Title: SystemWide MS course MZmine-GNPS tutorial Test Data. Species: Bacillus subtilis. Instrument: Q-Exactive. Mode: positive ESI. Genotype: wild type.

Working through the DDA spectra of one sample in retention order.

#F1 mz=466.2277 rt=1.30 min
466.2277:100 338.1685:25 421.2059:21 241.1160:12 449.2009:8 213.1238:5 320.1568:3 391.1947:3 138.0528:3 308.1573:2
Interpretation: C19H33N5NaO7+; most likely C19H33N5O7 as [M+Na]+. No structure assigned. Confidence 0.99.
Annotated peaks: m/z 466.2277 C19H33N5NaO7+ (precursor); m/z 449.2009 C19H30N4NaO7+ loss of NH3; m/z 421.2059 C18H30N4NaO6+ loss of CH3NO; m/z 391.1947 C17H28N4NaO5+ loss of C2H5NO2; m/z 338.1685 C14H25N3NaO5+; m/z 320.1568 C11H22N5O6+; m/z 241.1160 C9H18N2NaO4+; m/z 213.1238 C10H17N2O3+; m/z 138.0528 C5H9NNaO2+

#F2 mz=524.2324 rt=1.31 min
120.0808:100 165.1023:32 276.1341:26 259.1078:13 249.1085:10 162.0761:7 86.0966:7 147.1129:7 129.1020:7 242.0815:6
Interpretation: C23H34N5O9+; most likely C23H33N5O9 as [M+H]+. No structure assigned. Class: Polypeptides. Confidence 1.00.
Annotated peaks: m/z 276.1341 C14H18N3O3+; m/z 259.1078 C14H15N2O3+; m/z 249.1085 C9H17N2O6+; m/z 242.0815 C14H12NO3+; m/z 165.1023 C9H13N2O+; m/z 162.0761 C6H12NO4+; m/z 147.1129 C6H15N2O2+; m/z 129.1020 C6H13N2O+; m/z 120.0808 C8H10N+; m/z 86.0966 C5H12N+

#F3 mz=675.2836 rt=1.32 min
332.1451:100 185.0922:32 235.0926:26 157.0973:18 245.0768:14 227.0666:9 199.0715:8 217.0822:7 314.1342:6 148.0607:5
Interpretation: Ion formula C27H43N6O14+; adduct and structure open. Class: Polypeptides. Confidence 0.99.
Annotated peaks: m/z 332.1451 C13H22N3O7+; m/z 314.1342 C13H20N3O6+; m/z 245.0768 C9H13N2O6+; m/z 235.0926 C8H15N2O6+; m/z 227.0666 C9H11N2O5+; m/z 217.0822 C8H13N2O5+; m/z 199.0715 C8H11N2O4+; m/z 185.0922 C8H13N2O3+; m/z 157.0973 C7H13N2O2+; m/z 148.0607 C5H10NO4+

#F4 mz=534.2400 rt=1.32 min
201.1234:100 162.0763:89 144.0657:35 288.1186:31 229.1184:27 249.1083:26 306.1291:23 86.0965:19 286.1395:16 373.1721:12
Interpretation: C21H36N5O11+; most likely C21H35N5O11 as [M+H]+. No structure assigned. Class: Polypeptides. Confidence 1.00.
Annotated peaks: m/z 373.1721 C15H25N4O7+; m/z 306.1291 C11H20N3O7+; m/z 288.1186 C11H18N3O6+; m/z 286.1395 C12H20N3O5+; m/z 249.1083 C9H17N2O6+; m/z 229.1184 C10H17N2O4+; m/z 201.1234 C9H17N2O3+; m/z 162.0763 C6H12NO4+; m/z 144.0657 C6H10NO3+; m/z 86.0965 C5H12N+

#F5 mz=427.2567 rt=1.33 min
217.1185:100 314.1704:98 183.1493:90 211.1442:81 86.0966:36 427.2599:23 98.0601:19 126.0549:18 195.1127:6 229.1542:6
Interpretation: C20H35N4O6+; most likely C20H34N4O6 as [M+H]+. No structure assigned. Class: Polypeptides. Confidence 1.00.
Annotated peaks: m/z 427.2599 C20H35N4O6+ (precursor); m/z 314.1704 C14H24N3O5+; m/z 229.1542 C11H21N2O3+; m/z 217.1185 C9H17N2O4+; m/z 211.1442 C11H19N2O2+; m/z 195.1127 C10H15N2O2+; m/z 183.1493 C10H19N2O+; m/z 126.0549 C6H8NO2+; m/z 98.0601 C5H8NO+; m/z 86.0966 C5H12N+
Chance of each structure for C20H34N4O6 [M+H]+: CC(C)CC(N)C(=O)N1CCCC1C(=O)N1CCCC1C(=O)NC(C(=O)O)C(C)O (in silico), p=0.12; CCC(C)C(N)C(=O)N1CCCC1C(=O)N1CCCC1C(=O)NC(C(=O)O)C(C)O (in silico), p=0.08; not listed, p=0.80

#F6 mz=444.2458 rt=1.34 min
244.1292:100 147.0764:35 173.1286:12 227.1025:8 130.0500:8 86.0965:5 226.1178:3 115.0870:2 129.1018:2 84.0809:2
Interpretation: C19H34N5O7+; most likely C19H33N5O7 as [M+H]+. No structure assigned. Confidence 0.98.
Annotated peaks: m/z 244.1292 C10H18N3O4+; m/z 227.1025 C10H15N2O4+; m/z 173.1286 C8H17N2O2+; m/z 147.0764 C5H11N2O3+; m/z 130.0500 C5H8NO3+; m/z 86.0965 C5H12N+
Chance of each structure for C19H33N5O7 [M+H]+: CCC(C)C(NC(=O)C(N)CO)C(=O)N1CCCC1C(=O)NC(CCC(N)=O)C(=O)O (in silico), p=0.13; CC(C)CC(NC(=O)C(N)CO)C(=O)N1CCCC1C(=O)NC(CCC(N)=O)C(=O)O (in silico), p=0.06; not listed, p=0.81

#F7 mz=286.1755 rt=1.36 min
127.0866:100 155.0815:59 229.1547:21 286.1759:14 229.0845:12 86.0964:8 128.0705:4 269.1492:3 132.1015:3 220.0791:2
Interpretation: C13H24N3O4+; most likely C13H23N3O4 as [M+H]+. No structure assigned. Class: Polypeptides. Confidence 0.99.
Annotated peaks: m/z 286.1759 C13H24N3O4+ (precursor); m/z 229.1547 C11H21N2O3+ loss of C2H3NO; m/z 155.0815 C7H11N2O2+; m/z 128.0705 C6H10NO2+; m/z 127.0866 C6H11N2O+; m/z 86.0964 C5H12N+
Chance of each structure for C13H23N3O4 [M+H]+: Gly-Pro-Leu, CC(C)CC(NC(=O)C1CCCN1C(=O)CN)C(=O)O, p=0.23; Gly-Pro-Ile, CCC(C)C(NC(=O)C1CCCN1C(=O)CN)C(=O)O, p=0.19; not listed, p=0.58

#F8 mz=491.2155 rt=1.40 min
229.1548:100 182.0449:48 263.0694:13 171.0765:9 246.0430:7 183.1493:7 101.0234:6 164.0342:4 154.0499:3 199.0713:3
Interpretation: Ion formula C20H35N4O8S+; adduct and structure open. Class: Polypeptides. Confidence 1.00.
Annotated peaks: m/z 246.0430 C9H12NO5S+; m/z 229.1548 C11H21N2O3+; m/z 183.1493 C10H19N2O+; m/z 182.0449 C8H8NO4+; m/z 171.0765 C7H11N2O3+; m/z 101.0234 C4H5O3+

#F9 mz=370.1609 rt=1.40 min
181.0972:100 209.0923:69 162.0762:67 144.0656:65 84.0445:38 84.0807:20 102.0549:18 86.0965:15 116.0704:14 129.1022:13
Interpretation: Ion formula C16H24N3O7+; adduct and structure open. Confidence 0.93.
Annotated peaks: m/z 209.0923 C10H13N2O3+; m/z 181.0972 C9H13N2O2+; m/z 162.0762 C6H12NO4+; m/z 144.0656 C6H10NO3+; m/z 129.1022 C6H13N2O+; m/z 116.0704 C5H10NO2+; m/z 102.0549 C4H8NO2+; m/z 86.0965 C5H12N+; m/z 84.0807 C5H10N+; m/z 84.0445 C4H6NO+

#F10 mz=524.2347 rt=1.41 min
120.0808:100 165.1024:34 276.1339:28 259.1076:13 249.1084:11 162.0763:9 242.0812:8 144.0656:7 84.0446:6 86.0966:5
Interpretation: C23H34N5O9+; most likely C23H33N5O9 as [M+H]+. No structure assigned. Class: Polypeptides. Confidence 1.00.
Annotated peaks: m/z 276.1339 C14H18N3O3+; m/z 259.1076 C14H15N2O3+; m/z 249.1084 C9H17N2O6+; m/z 242.0812 C14H12NO3+; m/z 165.1024 C9H13N2O+; m/z 162.0763 C6H12NO4+; m/z 144.0656 C6H10NO3+; m/z 120.0808 C8H10N+; m/z 86.0966 C5H12N+; m/z 84.0446 C4H6NO+

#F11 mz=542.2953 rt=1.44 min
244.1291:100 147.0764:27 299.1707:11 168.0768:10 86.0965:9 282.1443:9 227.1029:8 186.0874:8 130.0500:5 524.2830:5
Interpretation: C23H40N7O8+; most likely C23H39N7O8 as [M+H]+. No structure assigned. Class: Polypeptides. Confidence 0.98.
Annotated peaks: m/z 524.2830 C23H38N7O7+ loss of H2O; m/z 282.1443 C13H20N3O4+; m/z 244.1291 C10H18N3O4+; m/z 227.1029 C10H15N2O4+; m/z 186.0874 C7H12N3O3+; m/z 168.0768 C7H10N3O2+; m/z 147.0764 C5H11N2O3+; m/z 130.0500 C5H8NO3+; m/z 86.0965 C5H12N+
Chance of each structure for C23H39N7O8 [M+H]+: CC(C)CC(NC(=O)CNC(=O)C(N)CCC(N)=O)C(=O)N1CCCC1C(=O)NC(CCC(N)=O)C(=O)O (in silico), p=0.10; CCC(C)C(NC(=O)CNC(=O)C(N)CCC(N)=O)C(=O)N1CCCC1C(=O)NC(CCC(N)=O)C(=O)O (in silico), p=0.03; not listed, p=0.87

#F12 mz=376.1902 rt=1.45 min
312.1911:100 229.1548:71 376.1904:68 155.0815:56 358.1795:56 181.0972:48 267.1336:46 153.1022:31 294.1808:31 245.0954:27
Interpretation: Tentative composition C16H30N3O5S+. Confidence 0.68.
Annotated peaks: m/z 376.1904 C16H30N3O5S+ (precursor); m/z 358.1795 C16H28N3O4S+ loss of H2O; m/z 312.1911 C15H26N3O4+ loss of CH4OS; m/z 294.1808 C15H24N3O3+ loss of CH6O2S; m/z 267.1336 C13H19N2O4+; m/z 245.0954 C10H17N2O3S+; m/z 229.1548 C11H21N2O3+; m/z 181.0972 C9H13N2O2+; m/z 155.0815 C7H11N2O2+; m/z 153.1022 C8H13N2O+

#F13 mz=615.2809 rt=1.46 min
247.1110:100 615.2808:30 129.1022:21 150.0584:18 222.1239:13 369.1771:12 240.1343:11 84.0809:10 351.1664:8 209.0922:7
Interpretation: C26H43N6O9S+; most likely C26H42N6O9S as [M+H]+. No structure assigned. Class: Polypeptides. Confidence 0.96.
Annotated peaks: m/z 615.2808 C26H43N6O9S+ (precursor); m/z 369.1771 C16H25N4O6+; m/z 351.1664 C16H23N4O5+; m/z 240.1343 C11H18N3O3+; m/z 222.1239 C11H16N3O2+; m/z 209.0922 C10H13N2O3+; m/z 150.0584 C5H12NO2S+; m/z 129.1022 C6H13N2O+; m/z 84.0809 C5H10N+
Chance of each structure for C26H42N6O9S [M+H]+: CSCCC(NC(=O)C1CCCN1C(=O)C(CCC(=O)O)NC(=O)C(CCCCN)NC(=O)C1CCC(=O)N1)C(=O)O (in silico), p=0.23; not listed, p=0.77

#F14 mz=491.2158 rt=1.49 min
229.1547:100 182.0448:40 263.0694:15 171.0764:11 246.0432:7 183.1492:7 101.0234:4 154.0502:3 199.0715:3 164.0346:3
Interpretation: Ion formula C20H35N4O8S+; adduct and structure open. Class: Polypeptides. Confidence 1.00.
Annotated peaks: m/z 263.0694 C9H15N2O5S+; m/z 246.0432 C9H12NO5S+; m/z 229.1547 C11H21N2O3+; m/z 183.1492 C10H19N2O+; m/z 182.0448 C8H8NO4+; m/z 171.0764 C7H11N2O3+; m/z 101.0234 C4H5O3+

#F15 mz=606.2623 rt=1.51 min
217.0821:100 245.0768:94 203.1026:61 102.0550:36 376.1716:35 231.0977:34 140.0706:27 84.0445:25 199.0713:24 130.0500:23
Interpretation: C24H40N5O13+; most likely C24H39N5O13 as [M+H]+. No structure assigned. Confidence 0.94.
Annotated peaks: m/z 376.1716 C15H26N3O8+; m/z 245.0768 C9H13N2O6+; m/z 231.0977 C9H15N2O5+; m/z 217.0821 C8H13N2O5+; m/z 203.1026 C8H15N2O4+; m/z 199.0713 C8H11N2O4+; m/z 140.0706 C7H10NO2+; m/z 130.0500 C5H8NO3+; m/z 102.0550 C4H8NO2+; m/z 84.0445 C4H6NO+

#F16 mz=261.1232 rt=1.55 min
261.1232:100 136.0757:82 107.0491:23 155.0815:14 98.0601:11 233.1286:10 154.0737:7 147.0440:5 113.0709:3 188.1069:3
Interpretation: cyclo(tyrosyl-prolyl), C14H16N2O3, [M+H]+, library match (level 2). SMILES C12CCCN1C(=O)C(Cc1ccc(O)cc1)N=C2O. Class: Organic acids and derivatives / Carboxylic acids and derivatives.
Annotated peaks: m/z 261.1232 C14H17N2O3+ (precursor); m/z 233.1286 C13H17N2O2+ loss of CO; m/z 188.1069 C12H14NO+ loss of C2H3NO2; m/z 155.0815 C7H11N2O2+ (piece *C1N=C(O)C2CCCN2C1=O); m/z 147.0440 C9H7O2+; m/z 136.0757 C8H10NO+ tyrosine immonium; m/z 113.0709 C5H9N2O+; m/z 107.0491 C7H7O+ hydroxybenzyl; m/z 98.0601 C5H8NO+

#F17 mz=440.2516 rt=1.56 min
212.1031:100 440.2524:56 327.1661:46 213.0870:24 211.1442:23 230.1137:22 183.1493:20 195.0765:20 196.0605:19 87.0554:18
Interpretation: C20H34N5O6+; most likely C20H33N5O6 as [M+H]+. No structure assigned. Confidence 0.99.
Annotated peaks: m/z 440.2524 C20H34N5O6+ (precursor); m/z 327.1661 C14H23N4O5+; m/z 230.1137 C9H16N3O4+; m/z 213.0870 C9H13N2O4+; m/z 212.1031 C9H14N3O3+; m/z 211.1442 C11H19N2O2+; m/z 196.0605 C9H10NO4+; m/z 195.0765 C9H11N2O3+; m/z 183.1493 C10H19N2O+; m/z 87.0554 C3H7N2O+
Chance of each structure for C20H33N5O6 [M+H]+: CC(C)CC(N)C(=O)N1CCCC1C(=O)NC(CC(N)=O)C(=O)N1CCCC1C(=O)O (in silico), p=0.06; CCC(C)C(N)C(=O)N1CCCC1C(=O)NC(CC(N)=O)C(=O)N1CCCC1C(=O)O (in silico), p=0.04; not listed, p=0.90

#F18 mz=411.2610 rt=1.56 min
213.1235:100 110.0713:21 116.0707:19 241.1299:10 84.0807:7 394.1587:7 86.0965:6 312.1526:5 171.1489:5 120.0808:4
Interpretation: C20H35N4O5+; most likely C20H34N4O5 as [M+H]+. No structure assigned. Class: Polypeptides. Confidence 0.94.
Annotated peaks: m/z 241.1299 C10H17N4O3+; m/z 213.1235 C10H17N2O3+; m/z 171.1489 C9H19N2O+; m/z 120.0808 C8H10N+; m/z 116.0707 C5H10NO2+; m/z 110.0713 C5H8N3+; m/z 86.0965 C5H12N+; m/z 84.0807 C5H10N+
Chance of each structure for C20H34N4O5 [M+H]+: CC(C)C(N)C(=O)NC(C(=O)N1CCCC1C(=O)N1CCCC1C(=O)O)C(C)C, p=0.48; not listed, p=0.52

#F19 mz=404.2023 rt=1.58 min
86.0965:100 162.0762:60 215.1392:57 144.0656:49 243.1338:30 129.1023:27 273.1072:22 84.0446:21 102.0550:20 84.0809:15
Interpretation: C17H30N3O8+; most likely C17H29N3O8 as [M+H]+. No structure assigned. Confidence 0.98.
Annotated peaks: m/z 243.1338 C11H19N2O4+; m/z 215.1392 C10H19N2O3+; m/z 162.0762 C6H12NO4+; m/z 144.0656 C6H10NO3+; m/z 129.1023 C6H13N2O+; m/z 102.0550 C4H8NO2+; m/z 86.0965 C5H12N+; m/z 84.0809 C5H10N+; m/z 84.0446 C4H6NO+

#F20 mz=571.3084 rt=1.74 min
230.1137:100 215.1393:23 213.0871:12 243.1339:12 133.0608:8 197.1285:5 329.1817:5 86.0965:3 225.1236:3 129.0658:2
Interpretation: C25H43N6O9+; most likely C25H42N6O9 as [M+H]+. No structure assigned. Class: Polypeptides. Confidence 0.98.
Annotated peaks: m/z 243.1339 C11H19N2O4+; m/z 230.1137 C9H16N3O4+; m/z 215.1393 C10H19N2O3+; m/z 213.0871 C9H13N2O4+; m/z 197.1285 C10H17N2O2+; m/z 133.0608 C4H9N2O3+
Chance of each structure for C25H42N6O9 [M+H]+: CCC(C)C(NC(=O)C(N)CCC(=O)O)C(=O)NC(C(=O)N1CCCC1C(=O)NC(CC(N)=O)C(=O)O)C(C)C, p=0.49; not listed, p=0.51
